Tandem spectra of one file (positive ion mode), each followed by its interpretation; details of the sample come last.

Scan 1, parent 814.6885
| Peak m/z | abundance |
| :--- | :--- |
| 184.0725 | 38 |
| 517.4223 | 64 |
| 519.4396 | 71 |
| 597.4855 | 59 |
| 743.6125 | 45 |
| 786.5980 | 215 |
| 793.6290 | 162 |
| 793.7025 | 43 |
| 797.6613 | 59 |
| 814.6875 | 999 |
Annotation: [M+NH4]+ of TG 48:5, C51H88O6 (rule-based lipid annotation). Only the total of carbons and double bonds is known. Retention time: 9.6 min.
Fragment ions: m/z 517.4223 C33H57O4+ | m/z 519.4396 C33H59O4+ | m/z 597.4855 C39H65O4+ | m/z 743.6125 C47H83O6+ (C4H9N lost) | m/z 797.6613 C51H89O6+ (NH3 lost) | m/z 814.6875 precursor

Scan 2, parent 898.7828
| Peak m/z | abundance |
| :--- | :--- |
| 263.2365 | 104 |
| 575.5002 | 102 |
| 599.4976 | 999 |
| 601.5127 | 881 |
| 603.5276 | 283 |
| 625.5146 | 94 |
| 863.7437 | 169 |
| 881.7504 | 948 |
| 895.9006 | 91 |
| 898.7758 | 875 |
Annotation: Level 4: C57H104NO6+. Retention time: 10.3 min.
Fragment ions: m/z 263.2365 C18H31O+ | m/z 575.5002 C37H67O4+ | m/z 625.5146 C41H69O4+ | m/z 863.7437 C57H99O5+ (H2O + NH3 lost) | m/z 898.7758 precursor

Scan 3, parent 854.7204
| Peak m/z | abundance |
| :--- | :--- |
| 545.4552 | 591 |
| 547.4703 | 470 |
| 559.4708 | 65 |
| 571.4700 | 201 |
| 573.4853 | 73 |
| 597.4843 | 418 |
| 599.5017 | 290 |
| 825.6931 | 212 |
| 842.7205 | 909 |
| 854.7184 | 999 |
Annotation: Ion formula C54H96NO6+; adduct and structure open. Retention time: 9.8 min.
Fragment ions: m/z 545.4552 C35H61O4+ | m/z 547.4703 C35H63O4+ | m/z 559.4708 C36H63O4+ | m/z 571.4700 C37H63O4+ | m/z 573.4853 C37H65O4+ | m/z 597.4843 C39H65O4+ | m/z 599.5017 C39H67O4+ | m/z 825.6931 C53H93O6+ (CH3N lost) | m/z 854.7184 precursor

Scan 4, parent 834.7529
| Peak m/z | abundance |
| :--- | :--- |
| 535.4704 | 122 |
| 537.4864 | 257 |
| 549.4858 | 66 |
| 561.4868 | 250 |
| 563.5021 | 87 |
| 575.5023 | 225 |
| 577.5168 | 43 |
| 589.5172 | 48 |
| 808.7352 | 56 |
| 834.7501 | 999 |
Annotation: Ion formula C52H100NO6+; adduct and structure open. Class: Glycerolipids. Retention time: 10.3 min.
Fragment ions: m/z 535.4704 C34H63O4+ | m/z 537.4864 C34H65O4+ | m/z 549.4858 C35H65O4+ | m/z 561.4868 C36H65O4+ | m/z 563.5021 C36H67O4+ | m/z 575.5023 C37H67O4+ | m/z 577.5168 C37H69O4+ | m/z 589.5172 C38H69O4+ | m/z 808.7352 C50H98NO6+ (C2H2 lost) | m/z 834.7501 precursor

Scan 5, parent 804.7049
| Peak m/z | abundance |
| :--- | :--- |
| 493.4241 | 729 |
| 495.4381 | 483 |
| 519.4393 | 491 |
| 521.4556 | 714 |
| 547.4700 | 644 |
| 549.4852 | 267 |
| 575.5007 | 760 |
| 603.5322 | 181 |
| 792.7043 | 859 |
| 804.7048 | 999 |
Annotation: Ion formula C50H94NO6+; adduct and structure open. Retention time: 9.8 min.
Fragment ions: m/z 493.4241 C31H57O4+ | m/z 495.4381 C31H59O4+ | m/z 519.4393 C33H59O4+ | m/z 521.4556 C33H61O4+ | m/z 547.4700 C35H63O4+ | m/z 549.4852 C35H65O4+ | m/z 575.5007 C37H67O4+ | m/z 603.5322 C39H71O4+ | m/z 804.7048 precursor

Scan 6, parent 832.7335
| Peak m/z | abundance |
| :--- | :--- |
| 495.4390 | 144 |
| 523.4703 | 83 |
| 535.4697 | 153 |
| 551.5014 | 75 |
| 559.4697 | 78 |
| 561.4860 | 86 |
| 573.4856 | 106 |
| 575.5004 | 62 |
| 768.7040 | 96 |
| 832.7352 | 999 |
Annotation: Ion formula C52H98NO6+; adduct and structure open. Retention time: 10.1 min.
Fragment ions: m/z 495.4390 C31H59O4+ | m/z 523.4703 C33H63O4+ | m/z 535.4697 C34H63O4+ | m/z 551.5014 C35H67O4+ | m/z 559.4697 C36H63O4+ | m/z 561.4860 C36H65O4+ | m/z 573.4856 C37H65O4+ | m/z 575.5004 C37H67O4+ | m/z 768.7040 C47H94NO6+ (C5H4 lost) | m/z 832.7352 precursor

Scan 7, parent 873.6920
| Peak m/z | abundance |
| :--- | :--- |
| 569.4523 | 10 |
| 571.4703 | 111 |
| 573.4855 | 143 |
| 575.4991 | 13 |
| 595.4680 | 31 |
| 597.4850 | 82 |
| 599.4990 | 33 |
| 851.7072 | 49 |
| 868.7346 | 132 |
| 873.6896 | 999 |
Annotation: Tentative composition C55H94NaO6+. Retention time: 9.9 min.

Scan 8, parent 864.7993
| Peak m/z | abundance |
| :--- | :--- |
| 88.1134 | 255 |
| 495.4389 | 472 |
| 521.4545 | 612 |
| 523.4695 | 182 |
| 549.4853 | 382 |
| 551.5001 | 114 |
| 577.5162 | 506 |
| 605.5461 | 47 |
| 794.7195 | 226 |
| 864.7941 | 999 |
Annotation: Ion formula C54H106NO6+; adduct and structure open. Retention time: 10.1 min.
Fragment ions: m/z 495.4389 C31H59O4+ | m/z 521.4545 C33H61O4+ | m/z 523.4695 C33H63O4+ | m/z 549.4853 C35H65O4+ | m/z 551.5001 C35H67O4+ | m/z 577.5162 C37H69O4+ | m/z 605.5461 C39H73O4+ | m/z 794.7195 C49H96NO6+ (C5H10 lost) | m/z 864.7941 precursor

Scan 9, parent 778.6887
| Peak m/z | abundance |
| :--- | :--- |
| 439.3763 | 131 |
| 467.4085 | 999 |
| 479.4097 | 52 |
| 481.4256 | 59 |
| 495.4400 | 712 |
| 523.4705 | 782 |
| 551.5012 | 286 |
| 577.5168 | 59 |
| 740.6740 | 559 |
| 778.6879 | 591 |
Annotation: Ion formula C48H92NO6+; adduct and structure open. Class: Glycerolipids. Retention time: 9.8 min.
Fragment ions: m/z 439.3763 C27H51O4+ | m/z 467.4085 C29H55O4+ | m/z 479.4097 C30H55O4+ | m/z 481.4256 C30H57O4+ | m/z 495.4400 C31H59O4+ | m/z 523.4705 C33H63O4+ | m/z 551.5012 C35H67O4+ | m/z 577.5168 C37H69O4+ | m/z 740.6740 C45H90NO6+ (C3H2 lost) | m/z 778.6879 precursor

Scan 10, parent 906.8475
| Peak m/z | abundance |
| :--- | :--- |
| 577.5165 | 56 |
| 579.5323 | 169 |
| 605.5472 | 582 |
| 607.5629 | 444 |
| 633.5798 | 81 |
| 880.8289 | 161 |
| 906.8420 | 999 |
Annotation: Ion formula C57H112NO6+; adduct and structure open. Class: Glycerolipids. Retention time: 11.1 min.
Fragment ions: m/z 577.5165 C37H69O4+ | m/z 579.5323 C37H71O4+ | m/z 605.5472 C39H73O4+ | m/z 607.5629 C39H75O4+ | m/z 633.5798 C41H77O4+ | m/z 880.8289 C55H110NO6+ (C2H2 lost) | m/z 906.8420 precursor

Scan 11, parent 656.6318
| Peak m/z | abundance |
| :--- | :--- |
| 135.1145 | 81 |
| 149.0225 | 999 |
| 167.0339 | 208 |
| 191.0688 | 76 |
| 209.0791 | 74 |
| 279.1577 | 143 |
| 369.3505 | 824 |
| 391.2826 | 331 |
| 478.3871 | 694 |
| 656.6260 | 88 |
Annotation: Level 3: CE 17:0 | C44H78O2 | [M+NH4]+. The spectrum gives chain length, not branching or attachment site. Retention time: 11.1 min.
Fragment ions: m/z 369.3505 C27H45+ | m/z 656.6260 precursor

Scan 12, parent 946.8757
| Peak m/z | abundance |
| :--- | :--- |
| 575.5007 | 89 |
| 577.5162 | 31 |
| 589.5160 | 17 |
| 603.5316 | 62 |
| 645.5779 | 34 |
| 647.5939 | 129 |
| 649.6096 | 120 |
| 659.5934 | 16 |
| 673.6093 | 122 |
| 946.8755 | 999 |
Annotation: Level 3: TG 57:2 | C60H112O6 | [M+NH4]+. Sum composition; the individual chains are not resolved. Retention time: 11.3 min.
Fragment ions: m/z 575.5007 C37H67O4+ | m/z 577.5162 C37H69O4+ | m/z 589.5160 C38H69O4+ | m/z 603.5316 C39H71O4+ | m/z 645.5779 C42H77O4+ | m/z 647.5939 C42H79O4+ | m/z 649.6096 C42H81O4+ | m/z 659.5934 C43H79O4+ | m/z 673.6093 C44H81O4+ | m/z 946.8755 precursor

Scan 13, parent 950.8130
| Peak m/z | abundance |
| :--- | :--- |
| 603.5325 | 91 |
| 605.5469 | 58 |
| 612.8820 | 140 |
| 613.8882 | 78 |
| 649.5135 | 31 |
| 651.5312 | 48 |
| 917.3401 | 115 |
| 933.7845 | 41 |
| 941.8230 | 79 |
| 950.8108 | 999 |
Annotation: [M+NH4]+ of TG 58:7, C61H104O6 (rule-based lipid annotation). Retention time: 10.5 min.
Fragment ions: m/z 603.5325 C39H71O4+ | m/z 605.5469 C39H73O4+ | m/z 651.5312 C43H71O4+ | m/z 933.7845 C61H105O6+ (NH3 lost) | m/z 950.8108 precursor

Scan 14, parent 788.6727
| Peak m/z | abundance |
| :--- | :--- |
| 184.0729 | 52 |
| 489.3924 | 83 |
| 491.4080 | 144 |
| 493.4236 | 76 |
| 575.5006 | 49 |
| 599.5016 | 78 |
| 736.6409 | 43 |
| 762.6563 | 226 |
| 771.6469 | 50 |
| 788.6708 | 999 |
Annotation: Ion formula C49H90NO6+; adduct and structure open. Retention time: 9.4 min.
Fragment ions: m/z 184.0729 C9H12O4+• | m/z 489.3924 C31H53O4+ | m/z 491.4080 C31H55O4+ | m/z 493.4236 C31H57O4+ | m/z 575.5006 C37H67O4+ | m/z 599.5016 C39H67O4+ | m/z 736.6409 C45H86NO6+ (C4H4 lost) | m/z 762.6563 C47H88NO6+ (C2H2 lost) | m/z 771.6469 C49H87O6+ (NH3 lost) | m/z 788.6708 precursor

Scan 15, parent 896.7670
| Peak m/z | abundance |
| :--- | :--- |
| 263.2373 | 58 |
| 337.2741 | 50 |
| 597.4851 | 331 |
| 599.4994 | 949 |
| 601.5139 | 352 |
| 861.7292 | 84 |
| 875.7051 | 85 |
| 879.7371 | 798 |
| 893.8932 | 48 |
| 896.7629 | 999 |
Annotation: triacylglycerol; TG 54:6; C57H98O6; [M+NH4]+. Sum composition; the individual chains are not resolved. Retention time: 10.1 min.
Fragment ions: m/z 263.2373 C18H31O+ | m/z 337.2741 C21H37O3+ | m/z 597.4851 C39H65O4+ | m/z 599.4994 C39H67O4+ | m/z 861.7292 C57H97O5+ (H2O + NH3 lost) | m/z 879.7371 C57H99O6+ (NH3 lost) | m/z 896.7629 precursor

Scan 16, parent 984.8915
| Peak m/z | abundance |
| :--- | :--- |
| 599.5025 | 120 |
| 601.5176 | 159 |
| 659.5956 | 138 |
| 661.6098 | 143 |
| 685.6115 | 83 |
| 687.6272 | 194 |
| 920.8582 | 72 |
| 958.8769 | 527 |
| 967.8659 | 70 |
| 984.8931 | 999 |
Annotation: Ion formula C63H118NO6+; adduct and structure open. Retention time: 11.2 min.
Fragment ions: m/z 599.5025 C39H67O4+ | m/z 601.5176 C39H69O4+ | m/z 659.5956 C43H79O4+ | m/z 661.6098 C43H81O4+ | m/z 685.6115 C45H81O4+ | m/z 687.6272 C45H83O4+ | m/z 920.8582 C58H114NO6+ (C5H4 lost) | m/z 958.8769 C61H116NO6+ (C2H2 lost) | m/z 967.8659 C63H115O6+ (NH3 lost) | m/z 984.8931 precursor

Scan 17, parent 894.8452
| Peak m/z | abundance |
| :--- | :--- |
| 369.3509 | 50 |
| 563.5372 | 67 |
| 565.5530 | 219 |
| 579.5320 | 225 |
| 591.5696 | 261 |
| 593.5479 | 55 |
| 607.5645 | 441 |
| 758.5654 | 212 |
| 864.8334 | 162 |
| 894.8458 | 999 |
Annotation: Ion formula C56H112NO6+; adduct and structure open. Retention time: 11.2 min.
Fragment ions: m/z 369.3509 C27H45+ | m/z 563.5372 C37H71O3+ | m/z 565.5530 C37H73O3+ | m/z 579.5320 C37H71O4+ | m/z 591.5696 C39H75O3+ | m/z 593.5479 C38H73O4+ | m/z 607.5645 C39H75O4+ | m/z 864.8334 C55H110NO5+ (CH2O lost) | m/z 894.8458 precursor

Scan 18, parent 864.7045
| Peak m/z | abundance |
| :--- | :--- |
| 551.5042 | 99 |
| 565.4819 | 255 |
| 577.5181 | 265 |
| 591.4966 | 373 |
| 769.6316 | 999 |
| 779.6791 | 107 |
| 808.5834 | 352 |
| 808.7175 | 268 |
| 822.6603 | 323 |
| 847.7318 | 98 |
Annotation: Ion formula C55H94NO6+; adduct and structure open. Retention time: 9.6 min.
Fragment ions: m/z 551.5042 C35H67O4+ | m/z 565.4819 C35H65O5+ | m/z 577.5181 C37H69O4+ | m/z 591.4966 C37H67O5+ | m/z 769.6316 C49H85O6+ (C6H9N lost) | m/z 779.6791 C51H89NO4+• | m/z 808.7175 C53H94NO4+ (C2O2 lost) | m/z 822.6603 C52H88NO6+ (C3H6 lost)

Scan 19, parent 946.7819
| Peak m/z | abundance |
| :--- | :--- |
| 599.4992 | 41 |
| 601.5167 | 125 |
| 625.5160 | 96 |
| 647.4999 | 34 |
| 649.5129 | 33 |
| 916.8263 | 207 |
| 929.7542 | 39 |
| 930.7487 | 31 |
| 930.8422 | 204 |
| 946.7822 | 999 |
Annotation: [M+NH4]+ of TG 58:9, C61H100O6 (rule-based lipid annotation). Retention time: 10.2 min.
Fragment ions: m/z 599.4992 C39H67O4+ | m/z 601.5167 C39H69O4+ | m/z 625.5160 C41H69O4+ | m/z 647.4999 C43H67O4+ | m/z 929.7542 C61H101O6+ (NH3 lost) | m/z 930.7487 C60H100NO6+ (CH4 lost) | m/z 946.7822 precursor

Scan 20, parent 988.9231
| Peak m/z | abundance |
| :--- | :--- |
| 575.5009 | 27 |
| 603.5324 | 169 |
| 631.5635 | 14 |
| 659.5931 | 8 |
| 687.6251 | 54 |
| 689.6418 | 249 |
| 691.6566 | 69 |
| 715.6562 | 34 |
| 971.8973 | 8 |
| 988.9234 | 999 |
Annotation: triacylglycerol; TG 60:2; C63H118O6; [M+NH4]+. Retention time: 11.7 min.
Fragment ions: m/z 575.5009 C37H67O4+ | m/z 603.5324 C39H71O4+ | m/z 631.5635 C41H75O4+ | m/z 687.6251 C45H83O4+ | m/z 689.6418 C45H85O4+ | m/z 691.6566 C45H87O4+ | m/z 715.6562 C47H87O4+ | m/z 988.9234 precursor

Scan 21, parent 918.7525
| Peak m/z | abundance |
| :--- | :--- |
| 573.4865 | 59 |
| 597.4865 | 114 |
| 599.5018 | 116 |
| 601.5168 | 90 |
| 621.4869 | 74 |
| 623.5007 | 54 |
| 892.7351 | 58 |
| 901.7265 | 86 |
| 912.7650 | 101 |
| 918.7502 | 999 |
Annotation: Ion formula C59H100NO6+; adduct and structure open. Retention time: 9.9 min.
Fragment ions: m/z 573.4865 C37H65O4+ | m/z 597.4865 C39H65O4+ | m/z 599.5018 C39H67O4+ | m/z 601.5168 C39H69O4+ | m/z 621.4869 C41H65O4+ | m/z 623.5007 C41H67O4+ | m/z 892.7351 C57H98NO6+ (C2H2 lost) | m/z 901.7265 C59H97O6+ (NH3 lost) | m/z 918.7502 precursor

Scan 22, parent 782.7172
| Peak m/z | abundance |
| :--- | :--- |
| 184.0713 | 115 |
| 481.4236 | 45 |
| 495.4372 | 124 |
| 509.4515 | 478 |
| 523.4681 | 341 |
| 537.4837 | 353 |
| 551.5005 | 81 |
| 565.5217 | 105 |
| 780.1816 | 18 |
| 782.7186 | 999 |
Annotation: Lipid: TG 45:0 (C48H92O6, [M+NH4]+). Sum composition; the individual chains are not resolved. Retention time: 10.2 min.
Fragment ions: m/z 481.4236 C30H57O4+ | m/z 495.4372 C31H59O4+ | m/z 523.4681 C33H63O4+ | m/z 537.4837 C34H65O4+ | m/z 551.5005 C35H67O4+ | m/z 565.5217 C36H69O4+ | m/z 782.7186 precursor

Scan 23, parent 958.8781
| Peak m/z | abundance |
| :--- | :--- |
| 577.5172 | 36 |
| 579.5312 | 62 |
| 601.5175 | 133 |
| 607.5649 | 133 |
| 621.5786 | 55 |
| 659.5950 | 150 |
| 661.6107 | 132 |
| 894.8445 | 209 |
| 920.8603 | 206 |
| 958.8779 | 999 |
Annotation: Ion formula C61H116NO6+; adduct and structure open. Retention time: 11.2 min.
Fragment ions: m/z 577.5172 C37H69O4+ | m/z 579.5312 C37H71O4+ | m/z 601.5175 C39H69O4+ | m/z 607.5649 C39H75O4+ | m/z 621.5786 C40H77O4+ | m/z 659.5950 C43H79O4+ | m/z 661.6107 C43H81O4+ | m/z 894.8445 C56H112NO6+ (C5H4 lost) | m/z 920.8603 C58H114NO6+ (C3H2 lost) | m/z 958.8779 precursor

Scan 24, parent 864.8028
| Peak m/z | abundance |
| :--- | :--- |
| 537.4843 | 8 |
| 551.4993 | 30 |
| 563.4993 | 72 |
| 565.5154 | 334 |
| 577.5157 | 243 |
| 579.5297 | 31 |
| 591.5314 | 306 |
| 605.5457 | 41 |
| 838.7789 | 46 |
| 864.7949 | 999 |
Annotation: Lipid: TG 51:1 (C54H102O6, [M+NH4]+). Sum composition; the individual chains are not resolved. Retention time: 10.8 min.
Fragment ions: m/z 551.4993 C35H67O4+ | m/z 563.4993 C36H67O4+ | m/z 565.5154 C36H69O4+ | m/z 577.5157 C37H69O4+ | m/z 591.5314 C38H71O4+ | m/z 605.5457 C39H73O4+ | m/z 838.7789 C52H104NO6+ (C2H2 lost) | m/z 864.7949 precursor

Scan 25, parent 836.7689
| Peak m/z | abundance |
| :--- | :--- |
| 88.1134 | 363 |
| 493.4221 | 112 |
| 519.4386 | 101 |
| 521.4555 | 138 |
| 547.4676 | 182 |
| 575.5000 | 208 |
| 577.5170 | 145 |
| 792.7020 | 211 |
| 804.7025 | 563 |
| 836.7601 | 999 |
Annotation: Unassigned. Retention time: 9.9 min.

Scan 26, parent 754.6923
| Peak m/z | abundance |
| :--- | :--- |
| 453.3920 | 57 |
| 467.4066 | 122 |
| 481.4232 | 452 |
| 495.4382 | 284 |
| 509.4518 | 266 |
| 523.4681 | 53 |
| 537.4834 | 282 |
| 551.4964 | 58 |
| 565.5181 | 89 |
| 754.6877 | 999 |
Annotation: triacylglycerol; TG 43:0; C46H88O6; [M+NH4]+. Retention time: 10.0 min.
Fragment ions: m/z 453.3920 C28H53O4+ | m/z 467.4066 C29H55O4+ | m/z 481.4232 C30H57O4+ | m/z 495.4382 C31H59O4+ | m/z 523.4681 C33H63O4+ | m/z 537.4834 C34H65O4+ | m/z 565.5181 C36H69O4+ | m/z 754.6877 precursor

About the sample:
This injection: run type: pooled QC
Title: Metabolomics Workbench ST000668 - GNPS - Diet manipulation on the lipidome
